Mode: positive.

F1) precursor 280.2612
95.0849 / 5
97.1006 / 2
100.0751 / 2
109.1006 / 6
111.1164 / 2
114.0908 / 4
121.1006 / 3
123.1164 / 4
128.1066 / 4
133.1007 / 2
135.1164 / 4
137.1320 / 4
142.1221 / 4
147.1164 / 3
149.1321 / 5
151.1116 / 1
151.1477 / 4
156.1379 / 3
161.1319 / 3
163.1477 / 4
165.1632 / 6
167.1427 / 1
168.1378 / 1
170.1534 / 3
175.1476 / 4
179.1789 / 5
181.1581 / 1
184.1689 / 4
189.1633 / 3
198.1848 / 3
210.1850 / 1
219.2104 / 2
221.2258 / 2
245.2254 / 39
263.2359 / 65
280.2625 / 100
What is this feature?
Composition C18H34NO+; not identified further. tR 46.6 min.
Peak assignments: 95.0849 = C7H11+ (loss of C11H23NO); 109.1006 = C8H13+ (loss of C10H21NO); 114.0908 = C6H12NO+ (loss of C12H22); 121.1006 = C9H13+ (loss of C9H21NO); 123.1164 = C9H15+ (loss of C9H19NO); 128.1066 = C7H14NO+ (loss of C11H20); 135.1164 = C10H15+ (loss of C8H19NO); 137.1320 = C10H17+ (loss of C8H17NO); 142.1221 = C8H16NO+ (loss of C10H18); 147.1164 = C11H15+ (loss of C7H19NO); 149.1321 = C11H17+ (loss of C7H17NO); 151.1477 = C11H19+ (loss of C7H15NO); 156.1379 = C9H18NO+ (loss of C9H16); 163.1477 = C12H19+ (loss of C6H15NO); 165.1632 = C12H21+ (loss of C6H13NO); 170.1534 = C10H20NO+ (loss of C8H14); 179.1789 = C13H23+ (loss of C5H11NO); 184.1689 = C11H22NO+ (loss of C7H12); 198.1848 = C12H24NO+ (loss of C6H10); 245.2254 = C18H29+ (loss of H2O + NH3); 263.2359 = C18H31O+ (loss of NH3); 280.2625 = C18H34NO+ precursor

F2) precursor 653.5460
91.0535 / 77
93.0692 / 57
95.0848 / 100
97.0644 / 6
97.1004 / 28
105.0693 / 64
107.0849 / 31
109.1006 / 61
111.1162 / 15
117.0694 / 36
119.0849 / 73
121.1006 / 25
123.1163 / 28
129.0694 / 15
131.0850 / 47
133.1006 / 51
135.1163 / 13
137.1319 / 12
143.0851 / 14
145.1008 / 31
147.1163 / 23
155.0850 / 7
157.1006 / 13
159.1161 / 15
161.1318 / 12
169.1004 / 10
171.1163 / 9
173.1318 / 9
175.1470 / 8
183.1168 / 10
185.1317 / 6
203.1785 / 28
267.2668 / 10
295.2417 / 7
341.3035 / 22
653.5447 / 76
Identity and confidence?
Composition C43H73O4+; not identified further. Class: Glycerolipids. tR 52.1 min.
Peak assignments: 91.0535 = C7H7+; 93.0692 = C7H9+; 95.0848 = C7H11+; 97.0644 = C6H9O+; 97.1004 = C7H13+; 105.0693 = C8H9+; 107.0849 = C8H11+; 109.1006 = C8H13+; 111.1162 = C8H15+; 117.0694 = C9H9+; 119.0849 = C9H11+; 121.1006 = C9H13+; 123.1163 = C9H15+; 129.0694 = C10H9+; 131.0850 = C10H11+; 133.1006 = C10H13+; 135.1163 = C10H15+; 137.1319 = C10H17+; 143.0851 = C11H11+; 145.1008 = C11H13+; 147.1163 = C11H15+; 155.0850 = C12H11+; 157.1006 = C12H13+; 159.1161 = C12H15+; 161.1318 = C12H17+; 169.1004 = C13H13+; 171.1163 = C13H15+; 173.1318 = C13H17+; 175.1470 = C13H19+; 183.1168 = C14H15+; 185.1317 = C14H17+; 203.1785 = C15H23+; 267.2668 = C18H35O+; 295.2417 = C22H31+; 341.3035 = C21H41O3+; 653.5447 = C43H73O4+ precursor

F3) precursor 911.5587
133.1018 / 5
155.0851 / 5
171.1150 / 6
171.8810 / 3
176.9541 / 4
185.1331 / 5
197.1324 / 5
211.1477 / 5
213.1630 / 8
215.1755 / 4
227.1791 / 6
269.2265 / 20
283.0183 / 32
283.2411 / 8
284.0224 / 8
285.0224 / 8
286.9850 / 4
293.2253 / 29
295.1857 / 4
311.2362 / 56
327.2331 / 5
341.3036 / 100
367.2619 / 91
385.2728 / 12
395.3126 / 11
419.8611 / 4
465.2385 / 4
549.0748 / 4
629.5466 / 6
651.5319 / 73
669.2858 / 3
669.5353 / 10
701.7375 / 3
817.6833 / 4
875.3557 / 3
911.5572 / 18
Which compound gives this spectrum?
Likely formula C49H83O13P ([M+H]+, ion C49H84O13P+). Class: Glycerophospholipids. tR 49.9 min.
Peak assignments: 155.0851 = C12H11+; 197.1324 = C15H17+; 211.1477 = C16H19+; 213.1630 = C16H21+; 227.1791 = C17H23+; 269.2265 = C20H29+; 283.2411 = C21H31+; 293.2253 = C22H29+; 311.2362 = C22H31O+; 341.3036 = C21H41O3+; 367.2619 = C25H35O2+; 385.2728 = C25H37O3+; 395.3126 = C24H43O4+; 629.5466 = C41H73O4+; 669.5353 = C43H74O3P+; 911.5572 = C49H84O13P+ precursor

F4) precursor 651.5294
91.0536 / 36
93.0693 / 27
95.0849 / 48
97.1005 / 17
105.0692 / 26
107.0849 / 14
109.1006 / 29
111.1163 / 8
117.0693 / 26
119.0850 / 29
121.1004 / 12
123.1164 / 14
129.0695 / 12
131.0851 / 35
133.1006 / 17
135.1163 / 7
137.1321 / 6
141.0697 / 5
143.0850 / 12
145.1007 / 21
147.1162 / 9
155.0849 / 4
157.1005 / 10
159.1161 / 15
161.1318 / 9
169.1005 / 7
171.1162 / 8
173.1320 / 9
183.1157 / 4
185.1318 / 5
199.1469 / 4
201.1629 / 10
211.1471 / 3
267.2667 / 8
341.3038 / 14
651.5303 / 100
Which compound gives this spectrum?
Likely formula C43H72O5 ([M+H-H2O]+, ion C43H71O4+). Class: Glycerolipids. tR 49.5 min.
Peak assignments: 91.0536 = C7H7+; 93.0693 = C7H9+; 95.0849 = C7H11+; 97.1005 = C7H13+; 105.0692 = C8H9+; 107.0849 = C8H11+; 109.1006 = C8H13+; 111.1163 = C8H15+; 117.0693 = C9H9+; 119.0850 = C9H11+; 121.1004 = C9H13+; 123.1164 = C9H15+; 129.0695 = C10H9+; 131.0851 = C10H11+; 133.1006 = C10H13+; 135.1163 = C10H15+; 137.1321 = C10H17+; 141.0697 = C11H9+; 143.0850 = C11H11+; 145.1007 = C11H13+; 147.1162 = C11H15+; 155.0849 = C12H11+; 157.1005 = C12H13+; 159.1161 = C12H15+; 161.1318 = C12H17+; 169.1005 = C13H13+; 171.1162 = C13H15+; 173.1320 = C13H17+; 183.1157 = C14H15+; 185.1318 = C14H17+; 199.1469 = C15H19+; 201.1629 = C15H21+; 211.1471 = C16H19+; 267.2667 = C18H35O+; 341.3038 = C21H41O3+; 651.5303 = C43H71O4+ precursor

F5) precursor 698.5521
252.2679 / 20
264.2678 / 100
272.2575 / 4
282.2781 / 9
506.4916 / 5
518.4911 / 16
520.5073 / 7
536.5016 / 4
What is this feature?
HexCer 18:1;O2/16:1, C40H75NO8, [M+H]+; hexosylceramide by its class-specific fragments. Double-bond positions are not determined. tR 51.1 min.
Peak assignments: 252.2679 = C17H34N+; 264.2678 = C18H34N+; 272.2575 = C16H34NO2+; 282.2781 = C18H36NO+; 506.4916 = C33H64NO2+ (loss of C7H12O6); 518.4911 = C34H64NO2+ (loss of C6H12O6); 520.5073 = C34H66NO2+ (loss of C6H10O6)

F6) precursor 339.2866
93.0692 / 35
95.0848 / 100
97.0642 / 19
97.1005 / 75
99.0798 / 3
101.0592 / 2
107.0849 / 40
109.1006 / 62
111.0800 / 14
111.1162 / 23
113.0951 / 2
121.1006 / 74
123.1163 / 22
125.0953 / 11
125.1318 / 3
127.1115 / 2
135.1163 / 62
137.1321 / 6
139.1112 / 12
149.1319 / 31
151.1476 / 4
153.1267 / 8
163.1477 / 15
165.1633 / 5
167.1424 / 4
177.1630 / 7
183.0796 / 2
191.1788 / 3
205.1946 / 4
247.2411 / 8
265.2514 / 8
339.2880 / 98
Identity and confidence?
Composition C21H39O3+; not identified further. tR 48.2 min.
Peak assignments: 93.0692 = C7H9+; 95.0848 = C7H11+; 97.0642 = C6H9O+; 97.1005 = C7H13+; 107.0849 = C8H11+; 109.1006 = C8H13+; 111.0800 = C7H11O+; 111.1162 = C8H15+; 121.1006 = C9H13+; 123.1163 = C9H15+; 125.0953 = C8H13O+; 135.1163 = C10H15+; 137.1321 = C10H17+; 139.1112 = C9H15O+; 149.1319 = C11H17+ (loss of C10H22O3); 153.1267 = C10H17O+ (loss of C11H22O2); 163.1477 = C12H19+ (loss of C9H20O3); 165.1633 = C12H21+ (loss of C9H18O3); 167.1424 = C11H19O+ (loss of C10H20O2); 177.1630 = C13H21+ (loss of C8H18O3); 247.2411 = C18H31+ (loss of C3H8O3); 265.2514 = C18H33O+ (loss of C3H6O2); 339.2880 = C21H39O3+ precursor

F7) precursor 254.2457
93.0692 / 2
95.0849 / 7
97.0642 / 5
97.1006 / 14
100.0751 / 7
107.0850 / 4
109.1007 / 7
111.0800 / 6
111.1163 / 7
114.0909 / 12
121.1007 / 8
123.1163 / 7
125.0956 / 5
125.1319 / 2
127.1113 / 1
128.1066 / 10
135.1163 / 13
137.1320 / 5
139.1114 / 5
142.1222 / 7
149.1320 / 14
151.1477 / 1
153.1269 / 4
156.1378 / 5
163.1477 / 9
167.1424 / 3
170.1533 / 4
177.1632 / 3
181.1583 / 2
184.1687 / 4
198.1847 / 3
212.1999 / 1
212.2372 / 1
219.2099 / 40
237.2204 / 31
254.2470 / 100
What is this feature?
Likely formula C16H31NO ([M+H]+, ion C16H32NO+). Class: Fatty Acyls. tR 48.3 min.
Peak assignments: 95.0849 = C7H11+ (loss of C9H21NO); 97.0642 = C6H9O+ (loss of C10H23N); 97.1006 = C7H13+ (loss of C9H19NO); 100.0751 = C5H10NO+ (loss of C11H22); 107.0850 = C8H11+ (loss of C8H21NO); 109.1007 = C8H13+ (loss of C8H19NO); 111.0800 = C7H11O+ (loss of C9H21N); 111.1163 = C8H15+ (loss of C8H17NO); 114.0909 = C6H12NO+ (loss of C10H20); 121.1007 = C9H13+ (loss of C7H19NO); 123.1163 = C9H15+ (loss of C7H17NO); 125.0956 = C8H13O+ (loss of C8H19N); 125.1319 = C9H17+ (loss of C7H15NO); 128.1066 = C7H14NO+ (loss of C9H18); 135.1163 = C10H15+ (loss of C6H17NO); 137.1320 = C10H17+ (loss of C6H15NO); 139.1114 = C9H15O+ (loss of C7H17N); 142.1222 = C8H16NO+ (loss of C8H16); 153.1269 = C10H17O+ (loss of C6H15N); 156.1378 = C9H18NO+ (loss of C7H14); 167.1424 = C11H19O+ (loss of C5H13N); 170.1533 = C10H20NO+ (loss of C6H12); 177.1632 = C13H21+ (loss of C3H11NO); 181.1583 = C12H21O+ (loss of C4H11N); 184.1687 = C11H22NO+ (loss of C5H10); 198.1847 = C12H24NO+ (loss of C4H8); 219.2099 = C16H27+ (loss of H2O + NH3); 237.2204 = C16H29O+ (loss of NH3); 254.2470 = C16H32NO+ precursor

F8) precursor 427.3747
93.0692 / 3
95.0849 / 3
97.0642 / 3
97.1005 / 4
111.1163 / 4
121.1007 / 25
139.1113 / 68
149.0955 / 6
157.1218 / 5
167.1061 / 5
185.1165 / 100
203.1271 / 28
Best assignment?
Likely formula C26H50O4 ([M+H]+, ion C26H51O4+). Class: Fatty Acyls. tR 47.8 min.
Peak assignments: 111.1163 = C8H15+; 121.1007 = C9H13+; 139.1113 = C9H15O+; 149.0955 = C10H13O+; 157.1218 = C9H17O2+; 167.1061 = C10H15O2+; 185.1165 = C10H17O3+; 203.1271 = C10H19O4+
Candidates for C26H50O4 [M+H]+, with the chance of each: bis (2ethylhexyl) sebacate, CCCCC(CC)COC(=O)CCCCCCCCC(=O)OCC(CC)CCCC: 0.14; Dioctyl sebacate, CCCCCCCCOC(=O)CCCCCCCCC(=O)OCCCCCCCC: 0.08; something else: 0.78

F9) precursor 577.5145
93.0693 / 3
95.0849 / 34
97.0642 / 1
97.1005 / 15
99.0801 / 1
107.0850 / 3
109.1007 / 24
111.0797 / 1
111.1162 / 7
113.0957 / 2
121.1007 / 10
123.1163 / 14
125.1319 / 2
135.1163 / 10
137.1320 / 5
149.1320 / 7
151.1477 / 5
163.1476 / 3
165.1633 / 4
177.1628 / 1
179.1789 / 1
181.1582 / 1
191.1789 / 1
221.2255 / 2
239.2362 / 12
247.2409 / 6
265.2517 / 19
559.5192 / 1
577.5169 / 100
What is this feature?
Composition C37H69O4+; not identified further. Class: Glycerolipids. tR 48.7 min.
Peak assignments: 93.0693 = C7H9+; 95.0849 = C7H11+; 97.1005 = C7H13+; 107.0850 = C8H11+; 109.1007 = C8H13+; 111.1162 = C8H15+; 113.0957 = C7H13O+; 121.1007 = C9H13+; 123.1163 = C9H15+; 125.1319 = C9H17+; 135.1163 = C10H15+; 137.1320 = C10H17+; 149.1320 = C11H17+; 151.1477 = C11H19+; 163.1476 = C12H19+; 165.1633 = C12H21+; 177.1628 = C13H21+; 221.2255 = C16H29+; 239.2362 = C16H31O+; 247.2409 = C18H31+; 265.2517 = C18H33O+; 577.5169 = C37H69O4+ precursor

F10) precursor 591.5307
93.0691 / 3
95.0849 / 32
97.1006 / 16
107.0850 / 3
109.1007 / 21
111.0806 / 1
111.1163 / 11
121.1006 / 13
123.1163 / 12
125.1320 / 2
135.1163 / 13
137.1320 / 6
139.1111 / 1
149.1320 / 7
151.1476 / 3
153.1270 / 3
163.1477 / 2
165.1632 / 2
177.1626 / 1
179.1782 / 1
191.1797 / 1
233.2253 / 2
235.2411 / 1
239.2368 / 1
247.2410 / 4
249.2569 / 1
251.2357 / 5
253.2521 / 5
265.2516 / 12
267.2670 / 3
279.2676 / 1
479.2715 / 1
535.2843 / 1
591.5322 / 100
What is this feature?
Composition C38H71O4+; not identified further. Class: Glycerolipids. tR 51.3 min.
Peak assignments: 93.0691 = C7H9+; 95.0849 = C7H11+; 97.1006 = C7H13+; 107.0850 = C8H11+; 109.1007 = C8H13+; 111.1163 = C8H15+; 121.1006 = C9H13+; 123.1163 = C9H15+; 125.1320 = C9H17+; 135.1163 = C10H15+; 137.1320 = C10H17+; 149.1320 = C11H17+; 151.1476 = C11H19+; 153.1270 = C10H17O+; 163.1477 = C12H19+; 165.1632 = C12H21+; 177.1626 = C13H21+; 179.1782 = C13H23+; 233.2253 = C17H29+; 247.2410 = C18H31+; 251.2357 = C17H31O+; 253.2521 = C17H33O+; 265.2516 = C18H33O+; 267.2670 = C18H35O+; 591.5322 = C38H71O4+ precursor

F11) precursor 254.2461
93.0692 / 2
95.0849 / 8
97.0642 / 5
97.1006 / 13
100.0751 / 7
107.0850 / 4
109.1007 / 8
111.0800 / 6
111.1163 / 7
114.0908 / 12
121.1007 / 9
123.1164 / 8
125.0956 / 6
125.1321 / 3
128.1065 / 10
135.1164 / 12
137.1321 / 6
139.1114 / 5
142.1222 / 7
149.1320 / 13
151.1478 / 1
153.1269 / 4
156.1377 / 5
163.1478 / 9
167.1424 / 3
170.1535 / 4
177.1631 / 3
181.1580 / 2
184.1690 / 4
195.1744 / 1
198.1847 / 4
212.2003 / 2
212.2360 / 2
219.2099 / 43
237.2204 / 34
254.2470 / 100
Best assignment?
Likely formula C16H31NO ([M+H]+, ion C16H32NO+). Class: Fatty Acyls. tR 49.4 min.
Peak assignments: 95.0849 = C7H11+ (loss of C9H21NO); 97.0642 = C6H9O+ (loss of C10H23N); 97.1006 = C7H13+ (loss of C9H19NO); 100.0751 = C5H10NO+ (loss of C11H22); 107.0850 = C8H11+ (loss of C8H21NO); 109.1007 = C8H13+ (loss of C8H19NO); 111.0800 = C7H11O+ (loss of C9H21N); 111.1163 = C8H15+ (loss of C8H17NO); 114.0908 = C6H12NO+ (loss of C10H20); 121.1007 = C9H13+ (loss of C7H19NO); 123.1164 = C9H15+ (loss of C7H17NO); 125.0956 = C8H13O+ (loss of C8H19N); 125.1321 = C9H17+ (loss of C7H15NO); 128.1065 = C7H14NO+ (loss of C9H18); 135.1164 = C10H15+ (loss of C6H17NO); 137.1321 = C10H17+ (loss of C6H15NO); 139.1114 = C9H15O+ (loss of C7H17N); 142.1222 = C8H16NO+ (loss of C8H16); 153.1269 = C10H17O+ (loss of C6H15N); 156.1377 = C9H18NO+ (loss of C7H14); 167.1424 = C11H19O+ (loss of C5H13N); 170.1535 = C10H20NO+ (loss of C6H12); 177.1631 = C13H21+ (loss of C3H11NO); 181.1580 = C12H21O+ (loss of C4H11N); 184.1690 = C11H22NO+ (loss of C5H10); 198.1847 = C12H24NO+ (loss of C4H8); 212.2003 = C13H26NO+ (loss of C3H6); 219.2099 = C16H27+ (loss of H2O + NH3); 237.2204 = C16H29O+ (loss of NH3); 254.2470 = C16H32NO+ precursor

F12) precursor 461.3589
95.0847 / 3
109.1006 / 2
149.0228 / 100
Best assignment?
Composition C29H49O4+; not identified further. Class: Benzene and substituted derivatives. tR 50.4 min.
Peak assignments: 149.0228 = C8H5O3+

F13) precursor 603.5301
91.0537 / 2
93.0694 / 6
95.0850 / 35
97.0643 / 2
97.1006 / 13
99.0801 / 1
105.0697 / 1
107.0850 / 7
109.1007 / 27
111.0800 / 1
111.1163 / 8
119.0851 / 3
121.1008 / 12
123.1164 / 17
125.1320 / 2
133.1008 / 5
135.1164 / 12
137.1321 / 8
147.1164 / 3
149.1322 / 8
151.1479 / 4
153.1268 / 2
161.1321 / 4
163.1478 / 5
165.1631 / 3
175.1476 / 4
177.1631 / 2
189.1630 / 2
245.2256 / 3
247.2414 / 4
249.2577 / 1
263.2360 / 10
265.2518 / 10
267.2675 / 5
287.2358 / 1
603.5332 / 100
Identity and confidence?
Likely formula C39H72O5 ([M+H-H2O]+, ion C39H71O4+). Class: Glycerolipids. tR 50.5 min.
Peak assignments: 91.0537 = C7H7+; 93.0694 = C7H9+; 95.0850 = C7H11+; 97.0643 = C6H9O+; 97.1006 = C7H13+; 107.0850 = C8H11+; 109.1007 = C8H13+; 111.1163 = C8H15+; 119.0851 = C9H11+; 121.1008 = C9H13+; 123.1164 = C9H15+; 125.1320 = C9H17+; 133.1008 = C10H13+; 135.1164 = C10H15+; 137.1321 = C10H17+; 147.1164 = C11H15+; 149.1322 = C11H17+; 151.1479 = C11H19+; 153.1268 = C10H17O+; 161.1321 = C12H17+; 163.1478 = C12H19+; 165.1631 = C12H21+; 175.1476 = C13H19+; 177.1631 = C13H21+; 189.1630 = C14H21+; 245.2256 = C18H29+; 247.2414 = C18H31+; 263.2360 = C18H31O+; 265.2518 = C18H33O+; 267.2675 = C18H35O+; 603.5332 = C39H71O4+ precursor

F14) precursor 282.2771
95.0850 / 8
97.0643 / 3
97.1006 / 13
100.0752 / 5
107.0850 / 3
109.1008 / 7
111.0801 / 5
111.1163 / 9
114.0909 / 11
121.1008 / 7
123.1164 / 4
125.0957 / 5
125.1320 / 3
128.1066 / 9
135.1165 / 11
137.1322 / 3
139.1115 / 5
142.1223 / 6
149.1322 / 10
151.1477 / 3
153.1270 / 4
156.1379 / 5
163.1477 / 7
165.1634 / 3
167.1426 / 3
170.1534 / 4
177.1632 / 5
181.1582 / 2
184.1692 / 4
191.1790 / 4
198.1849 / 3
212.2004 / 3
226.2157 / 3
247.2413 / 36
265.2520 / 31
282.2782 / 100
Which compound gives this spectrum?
[M+H]+ of FA 18:1 amide, C18H35NO; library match, given at the level the spectrum supports. Belongs to fatty acid amide. tR 47.5 min.
Peak assignments: 95.0850 = C7H11+ (loss of C11H25NO); 97.0643 = C6H9O+ (loss of C12H27N); 97.1006 = C7H13+ (loss of C11H23NO); 100.0752 = C5H10NO+ (loss of C13H26); 107.0850 = C8H11+ (loss of C10H25NO); 109.1008 = C8H13+ (loss of C10H23NO); 111.0801 = C7H11O+ (loss of C11H25N); 111.1163 = C8H15+ (loss of C10H21NO); 114.0909 = C6H12NO+ (loss of C12H24); 121.1008 = C9H13+ (loss of C9H23NO); 123.1164 = C9H15+ (loss of C9H21NO); 125.0957 = C8H13O+ (loss of C10H23N); 125.1320 = C9H17+ (loss of C9H19NO); 128.1066 = C7H14NO+ (loss of C11H22); 135.1165 = C10H15+ (loss of C8H21NO); 137.1322 = C10H17+ (loss of C8H19NO); 139.1115 = C9H15O+ (loss of C9H21N); 142.1223 = C8H16NO+ (loss of C10H20); 149.1322 = C11H17+ (loss of C7H19NO); 151.1477 = C11H19+ (loss of C7H17NO); 153.1270 = C10H17O+ (loss of C8H19N); 156.1379 = C9H18NO+ (loss of C9H18); 165.1634 = C12H21+ (loss of C6H15NO); 167.1426 = C11H19O+ (loss of C7H17N); 170.1534 = C10H20NO+ (loss of C8H16); 181.1582 = C12H21O+ (loss of C6H15N); 184.1692 = C11H22NO+ (loss of C7H14); 198.1849 = C12H24NO+ (loss of C6H12); 212.2004 = C13H26NO+ (loss of C5H10); 226.2157 = C14H28NO+ (loss of C4H8); 247.2413 = C18H31+ (loss of H2O + NH3); 265.2520 = C18H33O+ (loss of NH3); 282.2782 = C18H36NO+ precursor

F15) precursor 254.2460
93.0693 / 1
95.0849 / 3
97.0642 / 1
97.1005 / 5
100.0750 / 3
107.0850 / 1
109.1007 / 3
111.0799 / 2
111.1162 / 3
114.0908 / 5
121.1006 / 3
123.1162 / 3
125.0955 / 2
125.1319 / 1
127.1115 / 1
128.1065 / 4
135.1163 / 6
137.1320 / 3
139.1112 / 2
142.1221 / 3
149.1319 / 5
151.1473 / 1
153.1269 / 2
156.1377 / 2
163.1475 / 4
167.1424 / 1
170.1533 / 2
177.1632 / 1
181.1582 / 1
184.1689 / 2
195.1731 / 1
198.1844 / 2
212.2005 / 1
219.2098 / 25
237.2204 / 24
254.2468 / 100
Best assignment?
Likely formula C16H31NO ([M+H]+, ion C16H32NO+). tR 46.6 min.
Peak assignments: 95.0849 = C7H11+ (loss of C9H21NO); 97.0642 = C6H9O+ (loss of C10H23N); 97.1005 = C7H13+ (loss of C9H19NO); 100.0750 = C5H10NO+ (loss of C11H22); 107.0850 = C8H11+ (loss of C8H21NO); 109.1007 = C8H13+ (loss of C8H19NO); 111.0799 = C7H11O+ (loss of C9H21N); 111.1162 = C8H15+ (loss of C8H17NO); 114.0908 = C6H12NO+ (loss of C10H20); 121.1006 = C9H13+ (loss of C7H19NO); 123.1162 = C9H15+ (loss of C7H17NO); 125.0955 = C8H13O+ (loss of C8H19N); 128.1065 = C7H14NO+ (loss of C9H18); 135.1163 = C10H15+ (loss of C6H17NO); 137.1320 = C10H17+ (loss of C6H15NO); 139.1112 = C9H15O+ (loss of C7H17N); 142.1221 = C8H16NO+ (loss of C8H16); 153.1269 = C10H17O+ (loss of C6H15N); 156.1377 = C9H18NO+ (loss of C7H14); 167.1424 = C11H19O+ (loss of C5H13N); 170.1533 = C10H20NO+ (loss of C6H12); 177.1632 = C13H21+ (loss of C3H11NO); 184.1689 = C11H22NO+ (loss of C5H10); 198.1844 = C12H24NO+ (loss of C4H8); 219.2098 = C16H27+ (loss of H2O + NH3); 237.2204 = C16H29O+ (loss of NH3); 254.2468 = C16H32NO+ precursor

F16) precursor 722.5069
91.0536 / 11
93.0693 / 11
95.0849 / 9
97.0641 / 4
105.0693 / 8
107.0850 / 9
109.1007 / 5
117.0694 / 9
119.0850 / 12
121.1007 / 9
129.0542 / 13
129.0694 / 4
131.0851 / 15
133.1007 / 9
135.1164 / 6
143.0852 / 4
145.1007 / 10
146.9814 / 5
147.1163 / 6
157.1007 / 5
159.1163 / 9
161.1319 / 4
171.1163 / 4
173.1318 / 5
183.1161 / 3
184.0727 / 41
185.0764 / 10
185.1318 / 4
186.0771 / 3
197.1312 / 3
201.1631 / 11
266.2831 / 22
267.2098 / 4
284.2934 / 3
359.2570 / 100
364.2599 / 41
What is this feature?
Composition C41H73NO7P+; not identified further. Class: Glycerophospholipids. tR 53.3 min.
Peak assignments: 91.0536 = C7H7+; 93.0693 = C7H9+; 95.0849 = C7H11+; 105.0693 = C8H9+; 107.0850 = C8H11+; 109.1007 = C8H13+; 117.0694 = C9H9+; 119.0850 = C9H11+; 121.1007 = C9H13+; 129.0542 = C6H9O3+; 129.0694 = C10H9+; 131.0851 = C10H11+; 133.1007 = C10H13+; 135.1164 = C10H15+; 145.1007 = C11H13+; 147.1163 = C11H15+; 157.1007 = C12H13+; 159.1163 = C12H15+; 171.1163 = C13H15+; 173.1318 = C13H17+; 184.0727 = C5H15NO4P+; 185.1318 = C14H17+; 201.1631 = C15H21+; 266.2831 = C18H36N+; 359.2570 = C23H35O3+; 364.2599 = C18H39NO4P+

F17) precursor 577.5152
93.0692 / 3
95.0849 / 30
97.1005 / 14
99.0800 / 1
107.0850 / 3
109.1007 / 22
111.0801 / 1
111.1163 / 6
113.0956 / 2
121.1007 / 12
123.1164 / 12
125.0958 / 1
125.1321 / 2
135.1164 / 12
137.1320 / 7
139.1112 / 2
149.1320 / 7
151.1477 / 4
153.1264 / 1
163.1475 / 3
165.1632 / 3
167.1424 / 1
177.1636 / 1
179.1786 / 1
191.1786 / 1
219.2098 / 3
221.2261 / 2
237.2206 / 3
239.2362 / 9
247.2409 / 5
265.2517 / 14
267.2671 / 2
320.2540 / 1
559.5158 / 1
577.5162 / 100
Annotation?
Composition C37H69O4+; not identified further. Class: Glycerolipids. tR 49.8 min.
Peak assignments: 93.0692 = C7H9+; 95.0849 = C7H11+; 97.1005 = C7H13+; 99.0800 = C6H11O+; 107.0850 = C8H11+; 109.1007 = C8H13+; 111.1163 = C8H15+; 113.0956 = C7H13O+; 121.1007 = C9H13+; 123.1164 = C9H15+; 125.0958 = C8H13O+; 125.1321 = C9H17+; 135.1164 = C10H15+; 137.1320 = C10H17+; 139.1112 = C9H15O+; 149.1320 = C11H17+; 151.1477 = C11H19+; 163.1475 = C12H19+; 165.1632 = C12H21+; 177.1636 = C13H21+; 219.2098 = C16H27+; 221.2261 = C16H29+; 237.2206 = C16H29O+; 239.2362 = C16H31O+; 247.2409 = C18H31+; 265.2517 = C18H33O+; 267.2671 = C18H35O+; 577.5162 = C37H69O4+ precursor

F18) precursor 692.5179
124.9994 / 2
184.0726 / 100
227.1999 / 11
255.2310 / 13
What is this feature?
Likely formula C37H74NO8P ([M+H]+, ion C37H75NO8P+). Class: Glycerophospholipids. tR 48.8 min.
Peak assignments: 184.0726 = C5H15NO4P+; 227.1999 = C14H27O2+; 255.2310 = C16H31O2+

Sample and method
Source: Homo sapiens
MS platform: LTQ Orbitrap Velos
Material: Calu-3 2B4 cells
Method: lipidomics, positive mode
Time: 18 hours
Treatment: icMERS-CoV infection
Data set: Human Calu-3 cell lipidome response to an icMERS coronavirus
Keywords: omics, lipidomics, MERS-CoV, CoronaMassKB
